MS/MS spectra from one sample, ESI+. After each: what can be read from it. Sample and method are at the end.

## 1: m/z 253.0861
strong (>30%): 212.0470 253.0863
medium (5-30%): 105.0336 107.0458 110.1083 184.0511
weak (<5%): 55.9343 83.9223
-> The ion is C16H13O3+. (p = 0.96). Eluted at 5.6 min.
Candidates for C16H12O3 [M+H]+, with the chance of each: 3-prop-2-enoxyxanthen-9-one, C=CCOc1ccc2c(=O)c3ccccc3oc2c1, p=14%; 1-hydroxy-3-prop-2-enylbenzo[c]chromen-9-one, C=CCc1cc(O)c2c3cc(=O)ccc-3coc2c1, p=8%; 1-prop-2-enoxyxanthen-9-one, C=CCOc1cccc2oc3ccccc3c(=O)c12, p=4%; none of these, p=74%
Peak formulas, by exact mass: 105.0336 C7H5O+; 184.0511 C12H8O2+•; 212.0470 C13H8O3+•; 253.0863 C16H13O3+ (precursor)

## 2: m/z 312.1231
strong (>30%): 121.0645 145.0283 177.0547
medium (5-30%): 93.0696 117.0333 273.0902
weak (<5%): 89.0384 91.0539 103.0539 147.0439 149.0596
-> The ion is C18H18NO4+. (p = 1.00). Eluted at 6.1 min.
Peak formulas, by exact mass: 93.0696 C7H9+; 117.0333 C8H5O+; 121.0645 C8H9O+; 145.0283 C9H5O2+; 177.0547 C10H9O3+

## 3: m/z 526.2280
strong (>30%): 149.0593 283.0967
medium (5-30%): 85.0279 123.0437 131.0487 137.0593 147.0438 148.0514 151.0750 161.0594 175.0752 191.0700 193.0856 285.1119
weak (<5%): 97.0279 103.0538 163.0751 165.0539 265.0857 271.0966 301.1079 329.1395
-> C25H36NO11+; most likely C25H32O11 as [M+NH4]+. No structure assigned. (p = 0.99). Eluted at 6.1 min.
Peak formulas, by exact mass: 85.0279 C4H5O2+; 97.0279 C5H5O2+; 103.0538 C8H7+; 123.0437 C7H7O2+; 131.0487 C9H7O+; 137.0593 C8H9O2+; 147.0438 C9H7O2+; 149.0593 C9H9O2+; 151.0750 C9H11O2+; 161.0594 C10H9O2+; 165.0539 C9H9O3+; 175.0752 C11H11O2+; 191.0700 C11H11O3+; 193.0856 C11H13O3+; 283.0967 C17H15O4+; 285.1119 C17H17O4+

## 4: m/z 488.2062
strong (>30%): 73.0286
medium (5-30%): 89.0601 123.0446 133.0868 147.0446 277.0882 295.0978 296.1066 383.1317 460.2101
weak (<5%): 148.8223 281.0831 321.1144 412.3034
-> Unassigned. Eluted at 5.6 min.

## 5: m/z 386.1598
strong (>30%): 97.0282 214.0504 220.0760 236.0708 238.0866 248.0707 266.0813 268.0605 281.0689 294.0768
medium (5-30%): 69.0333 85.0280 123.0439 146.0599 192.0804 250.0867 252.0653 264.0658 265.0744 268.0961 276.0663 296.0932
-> C21H24NO6+; most likely C21H23NO6 as [M+H]+. No structure assigned. (p = 0.91). Eluted at 5.9 min.
Peak formulas, by exact mass: 69.0333 C4H5O+; 85.0280 C4H5O2+; 97.0282 C5H5O2+; 123.0439 C7H7O2+; 146.0599 C9H8NO+; 192.0804 C14H10N+; 214.0504 C12H8NO3+; 220.0760 C15H10NO+; 236.0708 C15H10NO2+; 238.0866 C15H12NO2+; 250.0867 C16H12NO2+; 252.0653 C15H10NO3+; 266.0813 C16H12NO3+; 268.0605 C15H10NO4+; 268.0961 C16H14NO3+

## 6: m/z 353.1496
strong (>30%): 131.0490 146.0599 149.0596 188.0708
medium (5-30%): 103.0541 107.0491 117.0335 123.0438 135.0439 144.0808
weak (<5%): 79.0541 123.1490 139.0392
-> The ion is C20H21N2O4+. (p = 1.00). Eluted at 6.0 min.
Peak formulas, by exact mass: 79.0541 C6H7+; 103.0541 C8H7+; 107.0491 C7H7O+; 117.0335 C8H5O+; 123.0438 C7H7O2+; 131.0490 C9H7O+; 135.0439 C8H7O2+; 139.0392 C7H7O3+; 144.0808 C10H10N+; 146.0599 C9H8NO+; 149.0596 C9H9O2+; 188.0708 C11H10NO2+

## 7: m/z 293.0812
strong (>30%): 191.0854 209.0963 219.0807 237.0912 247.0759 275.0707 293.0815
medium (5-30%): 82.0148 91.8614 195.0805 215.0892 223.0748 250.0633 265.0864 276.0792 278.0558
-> C18H13O4+; most likely C18H12O4 as [M+H]+. No structure assigned. (p = 0.92). Eluted at 6.2 min.
Peak formulas, by exact mass: 191.0854 C15H11+; 195.0805 C14H11O+ loss of C4H2O3; 209.0963 C15H13O+ loss of C3O3; 219.0807 C16H11O+ loss of C2H2O3; 223.0748 C15H11O2+ loss of C3H2O2; 237.0912 C16H13O2+ loss of C2O2; 247.0759 C17H11O2+ loss of CH2O2; 293.0815 C18H13O4+ (precursor)

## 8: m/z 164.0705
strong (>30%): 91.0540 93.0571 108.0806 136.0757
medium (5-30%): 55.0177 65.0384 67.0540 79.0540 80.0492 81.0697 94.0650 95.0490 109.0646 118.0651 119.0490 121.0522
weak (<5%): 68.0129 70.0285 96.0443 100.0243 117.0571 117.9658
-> Level 3: related to the [M+H]+ ion of 7-Amino-4-methylcoumarin, Cc1cc(=O)oc2cc(N)ccc12, with -C (-12.0000 Da). So [M+H]+ of C9H9NO2. The scaffold is a hypothesis. Eluted at 5.5 min.
Peak formulas, by exact mass: 55.0177 C3H3O+; 65.0384 C5H5+ loss of C4H5NO2; 67.0540 C5H7+ loss of C4H3NO2; 68.0129 C3H2NO+ loss of C6H8O; 79.0540 C6H7+ loss of C3H3NO2; 80.0492 C5H6N+ loss of C4H4O2; 81.0697 C6H9+ loss of C3HNO2; 91.0540 C7H7+ loss of C2H3NO2; 93.0571 C6H7N+•; 94.0650 C6H8N+ loss of C3H2O2; 95.0490 C6H7O+ loss of C3H3NO; 108.0806 C7H10N+ loss of C2O2; 109.0646 C7H9O+ loss of C2HNO; 118.0651 C8H8N+ loss of CH2O2; 119.0490 C8H7O+ loss of CH3NO; 121.0522 C7H7NO+•; 136.0757 C8H10NO+ loss of CO

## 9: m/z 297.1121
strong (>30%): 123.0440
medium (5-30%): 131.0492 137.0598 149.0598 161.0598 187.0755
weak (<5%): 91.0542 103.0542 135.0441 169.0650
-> The ion is C18H17O4+. (p = 1.00). Eluted at 5.8 min.
Peak formulas, by exact mass: 123.0440 C7H7O2+; 131.0492 C9H7O+; 137.0598 C8H9O2+; 149.0598 C9H9O2+; 161.0598 C10H9O2+; 187.0755 C12H11O2+

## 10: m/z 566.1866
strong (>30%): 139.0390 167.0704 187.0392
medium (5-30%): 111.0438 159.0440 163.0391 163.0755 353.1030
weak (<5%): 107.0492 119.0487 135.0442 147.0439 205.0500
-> The ion is C26H32NO13+. (p = 0.95). Eluted at 6.1 min.
Peak formulas, by exact mass: 111.0438 C6H7O2+; 135.0442 C8H7O2+; 139.0390 C7H7O3+; 159.0440 C10H7O2+; 163.0391 C9H7O3+; 163.0755 C10H11O2+; 167.0704 C9H11O3+; 187.0392 C11H7O3+; 353.1030 C23H15NO3+•

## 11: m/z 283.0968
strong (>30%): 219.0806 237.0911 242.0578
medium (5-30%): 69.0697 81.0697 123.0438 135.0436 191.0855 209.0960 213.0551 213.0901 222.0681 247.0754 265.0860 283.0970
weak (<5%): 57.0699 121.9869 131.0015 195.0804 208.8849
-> C17H15O4+; most likely C17H14O4 as [M+H]+. No structure assigned. (p = 0.94). Eluted at 6.1 min.
Candidates for C17H14O4 [M+H]+, with the chance of each: 1,8,10-trihydroxy-10-prop-2-enylanthracen-9-one, C=CCC1(O)c2cccc(O)c2C(=O)c2c(O)cccc21, p=25%; 1,5,10-trihydroxy-10-prop-2-enylanthracen-9-one, C=CCC1(O)c2cccc(O)c2C(=O)c2cccc(O)c21, p=10%; 1,4,10-trihydroxy-10-prop-2-enylanthracen-9-one, C=CCC1(O)c2ccccc2C(=O)c2c(O)ccc(O)c21, p=7%; none of these, p=58%
Peak formulas, by exact mass: 69.0697 C5H9+; 81.0697 C6H9+; 123.0438 C7H7O2+; 135.0436 C8H7O2+; 191.0855 C15H11+ loss of C2H4O4; 195.0804 C14H11O+ loss of C3H4O3; 209.0960 C15H13O+ loss of C2H2O3; 213.0551 C13H9O3+ loss of C4H6O; 213.0901 C14H13O2+ loss of C3H2O2; 219.0806 C16H11O+ loss of CH2O2 + H2O; 237.0911 C16H13O2+ loss of CH2O2; 242.0578 C14H10O4+•; 247.0754 C17H11O2+ loss of 2 H2O; 265.0860 C17H13O3+ loss of H2O; 283.0970 C17H15O4+ (precursor)

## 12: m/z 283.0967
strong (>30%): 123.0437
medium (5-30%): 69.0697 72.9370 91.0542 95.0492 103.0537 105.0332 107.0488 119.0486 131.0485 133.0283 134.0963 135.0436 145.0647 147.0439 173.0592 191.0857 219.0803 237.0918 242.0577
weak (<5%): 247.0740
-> The ion is C17H15O4+. (p = 1.00). Eluted at 5.7 min.
Peak formulas, by exact mass: 69.0697 C5H9+; 91.0542 C7H7+; 95.0492 C6H7O+; 103.0537 C8H7+; 105.0332 C7H5O+; 107.0488 C7H7O+; 119.0486 C8H7O+; 123.0437 C7H7O2+; 131.0485 C9H7O+; 133.0283 C8H5O2+; 135.0436 C8H7O2+; 145.0647 C10H9O+; 147.0439 C9H7O2+; 173.0592 C11H9O2+; 191.0857 C15H11+ loss of C2H4O4; 219.0803 C16H11O+ loss of CH2O2 + H2O; 242.0577 C14H10O4+•; 247.0740 C17H11O2+ loss of 2 H2O

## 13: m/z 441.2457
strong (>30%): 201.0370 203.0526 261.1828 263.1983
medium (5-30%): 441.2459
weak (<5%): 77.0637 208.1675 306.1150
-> C21H38NaO8+; most likely C21H38O8 as [M+Na]+. No structure assigned. (p = 0.99). Eluted at 5.7 min.
Peak formulas, by exact mass: 201.0370 C6H10NaO6+; 203.0526 C6H12NaO6+; 261.1828 C15H26NaO2+; 263.1983 C15H28NaO2+; 441.2459 C21H38NaO8+ (precursor)

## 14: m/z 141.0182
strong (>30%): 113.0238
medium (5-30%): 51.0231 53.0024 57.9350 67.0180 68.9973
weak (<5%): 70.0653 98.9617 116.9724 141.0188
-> C6H5O4+; most likely C6H4O4 as [M+H]+. No structure assigned. (p = 0.97). Eluted at 5.4 min.
Candidates for C6H4O4 [M+H]+, with the chance of each: 3,5-dihydroxycyclohexa-3,5-diene-1,2-dione, O=C1C=C(O)C=C(O)C1=O, p=24%; 4-hydroxy-2-oxopyran-3-carbaldehyde, O=Cc1c(O)ccoc1=O, p=14%; 3-hydroxy-4-oxopyran-2-carbaldehyde, O=Cc1occc(=O)c1O, p=4%; none of these, p=58%
Peak formulas, by exact mass: 51.0231 C4H3+ loss of C2H2O4; 53.0024 C3HO+ loss of C3H4O3; 67.0180 C4H3O+ loss of C2H2O3; 68.9973 C3HO2+ loss of C3H4O2; 113.0238 C5H5O3+ loss of CO; 141.0188 C6H5O4+ (precursor)

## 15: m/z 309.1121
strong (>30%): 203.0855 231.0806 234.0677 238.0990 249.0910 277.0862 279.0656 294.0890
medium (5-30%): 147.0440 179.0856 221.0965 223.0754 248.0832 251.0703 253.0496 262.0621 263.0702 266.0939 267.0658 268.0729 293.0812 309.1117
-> The ion is C19H17O4+. (p = 1.00). Eluted at 5.7 min.
Peak formulas, by exact mass: 147.0440 C9H7O2+; 179.0856 C14H11+; 203.0855 C16H11+; 221.0965 C16H13O+ loss of C3H4O3; 223.0754 C15H11O2+ loss of C4H6O2; 231.0806 C17H11O+ loss of C2H6O3; 234.0677 C16H10O2+•; 238.0990 C16H14O2+•; 248.0832 C17H12O2+•; 249.0910 C17H13O2+ loss of C2H4O2; 251.0703 C16H11O3+ loss of C3H6O; 253.0496 C15H9O4+ loss of C4H8; 263.0702 C17H11O3+ loss of C2H6O; 266.0939 C17H14O3+•; 268.0729 C16H12O4+•; 277.0862 C18H13O3+ loss of CH4O; 279.0656 C17H11O4+ loss of C2H6; 293.0812 C18H13O4+ loss of CH4; 294.0890 C18H14O4+•; 309.1117 C19H17O4+ (precursor)

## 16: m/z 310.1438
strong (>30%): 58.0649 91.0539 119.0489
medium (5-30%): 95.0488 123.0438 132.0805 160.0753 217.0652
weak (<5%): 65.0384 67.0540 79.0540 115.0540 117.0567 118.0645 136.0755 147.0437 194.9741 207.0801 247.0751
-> The ion is C19H20NO3+. (p = 0.94). Eluted at 5.5 min.
Peak formulas, by exact mass: 58.0649 C3H8N+; 65.0384 C5H5+; 79.0540 C6H7+; 91.0539 C7H7+; 95.0488 C6H7O+; 119.0489 C8H7O+; 123.0438 C7H7O2+; 132.0805 C9H10N+; 147.0437 C9H7O2+; 160.0753 C10H10NO+; 217.0652 C16H9O+ loss of C3H11NO2

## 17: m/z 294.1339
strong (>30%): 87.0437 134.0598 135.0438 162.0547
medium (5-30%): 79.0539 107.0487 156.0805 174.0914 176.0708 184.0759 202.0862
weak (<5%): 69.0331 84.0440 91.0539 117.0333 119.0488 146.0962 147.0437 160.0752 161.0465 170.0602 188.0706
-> The ion is C15H20NO5+. (p = 0.98). Eluted at 5.5 min.
Peak formulas, by exact mass: 69.0331 C4H5O+; 79.0539 C6H7+; 84.0440 C4H6NO+; 87.0437 C4H7O2+; 91.0539 C7H7+; 107.0487 C7H7O+; 119.0488 C8H7O+; 134.0598 C8H8NO+; 135.0438 C8H7O2+; 146.0962 C10H12N+; 156.0805 C11H10N+; 162.0547 C9H8NO2+; 174.0914 C11H12NO+; 176.0708 C10H10NO2+; 184.0759 C12H10NO+; 202.0862 C12H12NO2+ loss of C3H8O3

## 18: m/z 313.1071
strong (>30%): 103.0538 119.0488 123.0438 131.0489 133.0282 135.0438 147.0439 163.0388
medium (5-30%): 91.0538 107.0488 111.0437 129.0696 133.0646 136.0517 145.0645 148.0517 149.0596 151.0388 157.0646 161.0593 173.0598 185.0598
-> The ion is C18H17O5+. (p = 1.00). Eluted at 5.5 min.
Peak formulas, by exact mass: 91.0538 C7H7+; 103.0538 C8H7+; 107.0488 C7H7O+; 111.0437 C6H7O2+; 119.0488 C8H7O+; 123.0438 C7H7O2+; 129.0696 C10H9+; 131.0489 C9H7O+; 133.0282 C8H5O2+; 133.0646 C9H9O+; 135.0438 C8H7O2+; 136.0517 C8H8O2+•; 145.0645 C10H9O+; 147.0439 C9H7O2+; 148.0517 C9H8O2+•; 149.0596 C9H9O2+; 151.0388 C8H7O3+; 157.0646 C11H9O+; 161.0593 C10H9O2+; 163.0388 C9H7O3+; 173.0598 C11H9O2+; 185.0598 C12H9O2+

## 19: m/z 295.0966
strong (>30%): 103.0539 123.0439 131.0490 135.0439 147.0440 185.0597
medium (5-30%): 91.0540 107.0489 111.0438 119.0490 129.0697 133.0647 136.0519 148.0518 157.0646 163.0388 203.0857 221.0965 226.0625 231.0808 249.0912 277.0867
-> C18H15O4+; most likely C18H14O4 as [M+H]+. No structure assigned. (p = 0.78). Eluted at 5.7 min.
Peak formulas, by exact mass: 91.0540 C7H7+; 103.0539 C8H7+; 107.0489 C7H7O+; 111.0438 C6H7O2+; 119.0490 C8H7O+; 123.0439 C7H7O2+; 129.0697 C10H9+; 131.0490 C9H7O+; 133.0647 C9H9O+; 135.0439 C8H7O2+; 147.0440 C9H7O2+; 148.0518 C9H8O2+•; 157.0646 C11H9O+; 163.0388 C9H7O3+; 185.0597 C12H9O2+; 203.0857 C16H11+ loss of C2H4O4; 221.0965 C16H13O+ loss of C2H2O3; 226.0625 C14H10O3+•; 231.0808 C17H11O+ loss of CH2O2 + H2O; 249.0912 C17H13O2+ loss of CH2O2

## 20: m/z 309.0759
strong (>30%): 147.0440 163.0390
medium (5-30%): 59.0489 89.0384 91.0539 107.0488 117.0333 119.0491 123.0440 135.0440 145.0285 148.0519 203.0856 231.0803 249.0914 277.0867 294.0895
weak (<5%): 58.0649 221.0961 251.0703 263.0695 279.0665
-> The ion is C18H13O5+. (p = 1.00). Eluted at 5.9 min.
Peak formulas, by exact mass: 89.0384 C7H5+; 91.0539 C7H7+; 107.0488 C7H7O+; 117.0333 C8H5O+; 119.0491 C8H7O+; 123.0440 C7H7O2+; 135.0440 C8H7O2+; 145.0285 C9H5O2+; 147.0440 C9H7O2+; 148.0519 C9H8O2+•; 163.0390 C9H7O3+; 203.0856 C16H11+; 231.0803 C17H11O+ loss of CH2O4; 263.0695 C17H11O3+ loss of CH2O2

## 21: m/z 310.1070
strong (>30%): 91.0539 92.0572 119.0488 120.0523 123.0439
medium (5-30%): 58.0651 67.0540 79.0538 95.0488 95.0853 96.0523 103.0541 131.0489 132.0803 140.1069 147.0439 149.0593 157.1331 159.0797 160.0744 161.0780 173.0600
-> The ion is C18H16NO4+. (p = 0.98). Eluted at 5.5 min.
Peak formulas, by exact mass: 58.0651 C3H8N+; 67.0540 C5H7+; 79.0538 C6H7+; 91.0539 C7H7+; 95.0488 C6H7O+; 103.0541 C8H7+; 119.0488 C8H7O+; 123.0439 C7H7O2+; 131.0489 C9H7O+; 132.0803 C9H10N+; 147.0439 C9H7O2+; 149.0593 C9H9O2+; 159.0797 C11H11O+; 160.0744 C10H10NO+; 173.0600 C11H9O2+

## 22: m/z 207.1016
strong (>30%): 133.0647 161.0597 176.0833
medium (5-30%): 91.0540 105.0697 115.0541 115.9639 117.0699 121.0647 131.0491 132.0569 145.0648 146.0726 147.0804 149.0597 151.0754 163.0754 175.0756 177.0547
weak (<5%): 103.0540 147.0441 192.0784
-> The ion is C12H15O3+. (p = 1.00). Eluted at 6.0 min.
Peak formulas, by exact mass: 91.0540 C7H7+; 103.0540 C8H7+; 105.0697 C8H9+; 115.0541 C9H7+ loss of C3H8O3; 117.0699 C9H9+ loss of C3H6O3; 121.0647 C8H9O+ loss of C4H6O2; 131.0491 C9H7O+ loss of C3H8O2; 133.0647 C9H9O+ loss of C3H6O2; 145.0648 C10H9O+ loss of C2H6O2; 147.0441 C9H7O2+ loss of C3H8O; 147.0804 C10H11O+ loss of C2H4O2; 149.0597 C9H9O2+ loss of C3H6O; 151.0754 C9H11O2+ loss of C3H4O; 161.0597 C10H9O2+ loss of C2H6O; 163.0754 C10H11O2+ loss of C2H4O; 175.0756 C11H11O2+ loss of CH4O; 176.0833 C11H12O2+•; 177.0547 C10H9O3+ loss of C2H6

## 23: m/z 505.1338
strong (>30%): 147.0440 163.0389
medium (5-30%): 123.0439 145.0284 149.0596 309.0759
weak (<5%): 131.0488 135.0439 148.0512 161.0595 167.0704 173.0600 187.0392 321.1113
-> C24H25O12+; most likely C24H24O12 as [M+H]+. No structure assigned. (p = 0.89). Eluted at 6.1 min.
Peak formulas, by exact mass: 123.0439 C7H7O2+; 135.0439 C8H7O2+; 145.0284 C9H5O2+; 147.0440 C9H7O2+; 149.0596 C9H9O2+; 163.0389 C9H7O3+; 167.0704 C9H11O3+; 309.0759 C18H13O5+

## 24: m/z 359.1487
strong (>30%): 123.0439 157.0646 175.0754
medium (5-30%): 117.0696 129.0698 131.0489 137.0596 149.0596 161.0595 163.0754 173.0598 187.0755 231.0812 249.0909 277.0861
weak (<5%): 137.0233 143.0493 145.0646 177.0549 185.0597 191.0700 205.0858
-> The ion is C20H23O6+. (p = 1.00). Eluted at 5.4 min.
Peak formulas, by exact mass: 117.0696 C9H9+; 123.0439 C7H7O2+; 129.0698 C10H9+; 131.0489 C9H7O+; 137.0596 C8H9O2+; 149.0596 C9H9O2+; 157.0646 C11H9O+; 161.0595 C10H9O2+; 163.0754 C10H11O2+; 173.0598 C11H9O2+; 175.0754 C11H11O2+; 177.0549 C10H9O3+; 187.0755 C12H11O2+; 191.0700 C11H11O3+; 205.0858 C12H13O3+; 249.0909 C17H13O2+; 277.0861 C18H13O3+ loss of C2H10O3

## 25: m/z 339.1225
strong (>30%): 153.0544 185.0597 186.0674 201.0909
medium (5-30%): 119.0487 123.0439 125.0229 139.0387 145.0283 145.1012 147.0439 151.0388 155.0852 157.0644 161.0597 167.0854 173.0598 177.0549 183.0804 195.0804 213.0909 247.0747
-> The ion is C20H19O5+. (p = 0.99). Eluted at 5.7 min.
Peak formulas, by exact mass: 119.0487 C8H7O+; 123.0439 C7H7O2+; 125.0229 C6H5O3+; 139.0387 C7H7O3+; 145.0283 C9H5O2+; 145.1012 C11H13+; 147.0439 C9H7O2+; 151.0388 C8H7O3+; 153.0544 C8H9O3+; 155.0852 C12H11+; 157.0644 C11H9O+; 161.0597 C10H9O2+; 167.0854 C13H11+; 173.0598 C11H9O2+; 177.0549 C10H9O3+; 183.0804 C13H11O+; 185.0597 C12H9O2+; 186.0674 C12H10O2+•; 195.0804 C14H11O+; 201.0909 C13H13O2+; 213.0909 C14H13O2+; 247.0747 C17H11O2+ loss of C3H8O3

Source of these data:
Organism: Piper
Instrument: Orbitrap ID-X
Study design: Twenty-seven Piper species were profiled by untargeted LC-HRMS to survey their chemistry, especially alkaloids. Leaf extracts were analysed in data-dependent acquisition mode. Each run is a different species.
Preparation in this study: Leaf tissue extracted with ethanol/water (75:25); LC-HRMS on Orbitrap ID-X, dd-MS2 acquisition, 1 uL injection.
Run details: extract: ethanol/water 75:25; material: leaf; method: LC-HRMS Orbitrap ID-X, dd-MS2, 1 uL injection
Title: Piper Plants LC-HRMS Screening
